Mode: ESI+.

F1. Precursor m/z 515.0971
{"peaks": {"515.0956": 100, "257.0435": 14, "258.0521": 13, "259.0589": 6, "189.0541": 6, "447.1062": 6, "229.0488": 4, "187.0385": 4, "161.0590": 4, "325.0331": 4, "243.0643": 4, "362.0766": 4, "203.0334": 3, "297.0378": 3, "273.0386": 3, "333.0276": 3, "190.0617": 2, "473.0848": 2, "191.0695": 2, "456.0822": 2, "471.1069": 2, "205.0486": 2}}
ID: The ion is C28H19O10+. Elutes at 4.5 min.
Annotated peaks: 515.0956 = C28H19O10+ (precursor); 473.0848 = C26H17O9+ (C2H2O lost); 471.1069 = C27H19O8+ (CO2 lost); 456.0822 = C26H16O8+•; 362.0766 = C21H14O6+•; 325.0331 = C17H9O7+; 297.0378 = C16H9O6+; 273.0386 = C14H9O6+; 259.0589 = C14H11O5+; 258.0521 = C14H10O5+•; 257.0435 = C14H9O5+; 243.0643 = C14H11O4+; 229.0488 = C13H9O4+; 205.0486 = C11H9O4+; 203.0334 = C11H7O4+; 190.0617 = C11H10O3+•; 189.0541 = C11H9O3+; 187.0385 = C11H7O3+; 161.0590 = C10H9O2+

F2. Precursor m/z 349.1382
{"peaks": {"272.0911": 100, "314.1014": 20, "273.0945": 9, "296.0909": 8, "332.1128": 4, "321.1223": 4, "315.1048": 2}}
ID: Best ion formula, uncertain: C17H21N2O6+. Elutes at 4.3 min.
Annotated peaks: 332.1128 = C17H18NO6+ (NH3 lost); 314.1014 = C17H16NO5+ (H2O + NH3 lost); 296.0909 = C17H14NO4+ (2 H2O + NH3 lost); 272.0911 = C15H14NO4+ (C2H7NO2 lost)

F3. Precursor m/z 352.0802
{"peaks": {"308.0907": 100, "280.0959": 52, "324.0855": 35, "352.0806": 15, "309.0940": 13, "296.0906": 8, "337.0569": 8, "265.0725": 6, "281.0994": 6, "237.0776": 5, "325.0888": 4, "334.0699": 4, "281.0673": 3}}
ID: The ion is C19H14NO6+. Elutes at 4.6 min.
Annotated peaks: 352.0806 = C19H14NO6+ (precursor); 324.0855 = C18H14NO5+ (CO lost); 308.0907 = C18H14NO4+ (CO2 lost); 296.0906 = C17H14NO4+ (C2O2 lost); 280.0959 = C17H14NO3+ (C2O3 lost)

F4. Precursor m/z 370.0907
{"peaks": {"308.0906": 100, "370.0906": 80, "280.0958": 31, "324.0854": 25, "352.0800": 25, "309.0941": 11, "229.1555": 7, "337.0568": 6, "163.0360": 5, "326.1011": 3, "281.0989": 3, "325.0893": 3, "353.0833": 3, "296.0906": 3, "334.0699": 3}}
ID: Likely formula C19H15NO7 ([M+H]+, ion C19H16NO7+). Elutes at 4.6 min.
Annotated peaks: 370.0906 = C19H16NO7+ (precursor); 352.0800 = C19H14NO6+ (H2O lost); 324.0854 = C18H14NO5+ (CH2O2 lost); 308.0906 = C18H14NO4+ (CH2O3 lost); 280.0958 = C17H14NO3+ (C2H2O4 lost)

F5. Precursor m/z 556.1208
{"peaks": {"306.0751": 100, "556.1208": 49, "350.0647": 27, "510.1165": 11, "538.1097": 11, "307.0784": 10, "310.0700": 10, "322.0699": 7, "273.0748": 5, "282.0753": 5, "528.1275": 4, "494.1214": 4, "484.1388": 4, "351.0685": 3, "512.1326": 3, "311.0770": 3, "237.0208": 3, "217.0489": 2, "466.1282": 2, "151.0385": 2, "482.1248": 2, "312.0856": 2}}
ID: Level 4: C20H19F2N7O10 | [M+H]+. Elutes at 4.6 min.
Annotated peaks: 556.1208 = C20H20F2N7O10+ (precursor); 538.1097 = C20H18F2N7O9+ (H2O lost); 528.1275 = C19H20F2N7O9+ (CO lost); 510.1165 = C19H18F2N7O8+ (CH2O2 lost)

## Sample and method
Source: Alternaria
Instrument: Q Exactive
Study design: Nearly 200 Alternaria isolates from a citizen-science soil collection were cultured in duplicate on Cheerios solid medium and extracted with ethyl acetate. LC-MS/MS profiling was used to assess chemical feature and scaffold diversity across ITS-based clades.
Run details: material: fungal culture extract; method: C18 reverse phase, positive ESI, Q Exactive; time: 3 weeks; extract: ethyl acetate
Data set: Chemical and Genetic Fungal Diversity
Accession: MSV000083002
